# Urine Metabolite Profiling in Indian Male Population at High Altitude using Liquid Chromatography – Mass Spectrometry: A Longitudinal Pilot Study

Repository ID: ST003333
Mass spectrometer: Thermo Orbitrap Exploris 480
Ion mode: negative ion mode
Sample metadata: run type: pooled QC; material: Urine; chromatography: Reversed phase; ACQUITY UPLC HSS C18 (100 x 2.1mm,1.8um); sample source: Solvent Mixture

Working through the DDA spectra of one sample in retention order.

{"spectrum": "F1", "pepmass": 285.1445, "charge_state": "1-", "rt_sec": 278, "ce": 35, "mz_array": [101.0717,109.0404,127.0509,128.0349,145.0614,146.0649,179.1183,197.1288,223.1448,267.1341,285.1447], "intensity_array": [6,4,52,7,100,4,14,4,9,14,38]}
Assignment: Ion C13H21N2O5-, likely [M-H]- of C13H22N2O5; structure open. Estimated probability 1.00.
Annotated peaks: 101.0717 = C4H9N2O-; 127.0509 = C5H7N2O2-; 128.0349 = C5H6NO3-; 145.0614 = C5H9N2O3-; 179.1183 = C10H15N2O-; 197.1288 = C10H17N2O2- (C3H4O3 lost); 223.1448 = C12H19N2O2- (CH2O3 lost); 267.1341 = C13H19N2O4- (H2O lost); 285.1447 = C13H21N2O5- (precursor)

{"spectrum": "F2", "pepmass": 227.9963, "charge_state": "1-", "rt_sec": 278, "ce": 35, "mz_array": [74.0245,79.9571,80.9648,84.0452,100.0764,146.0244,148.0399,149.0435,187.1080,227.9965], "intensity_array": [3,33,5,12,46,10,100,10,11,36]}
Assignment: Ion C8H6NO5S-, likely [M-H]- of C8H7NO5S; structure open. Estimated probability 1.00.
Possible structures for C8H7NO5S [M-H]- (probability): (5-hydroxy-1H-indol-6-yl) hydrogen sulfate, O=S(=O)(O)Oc1cc2[nH]ccc2cc1O (0.07); (2-oxo-1,3-dihydroindol-5-yl) hydrogen sulfate, O=C1Cc2cc(OS(=O)(=O)O)ccc2N1 (0.04); O=S(=O)(O)Oc1cc2cc[nH]c2cc1O (in silico) (0.04); 5,6-dihydroxyindole-1-sulfonic acid, O=S(=O)(O)n1ccc2cc(O)c(O)cc21 (0.03); not listed (0.82)
Annotated peaks: 80.9648 = HO3S-; 148.0399 = C8H6NO2- (SO3 lost); 227.9965 = C8H6NO5S- (precursor)

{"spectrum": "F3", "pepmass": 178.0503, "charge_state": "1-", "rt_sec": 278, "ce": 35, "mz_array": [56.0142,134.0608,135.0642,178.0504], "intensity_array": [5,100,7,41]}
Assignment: Ion formula C9H8NO3-; adduct and structure open. Estimated probability 1.00.
Annotated peaks: 56.0142 = C2H2NO-; 134.0608 = C8H8NO- (CO2 lost); 178.0504 = C9H8NO3- (precursor)
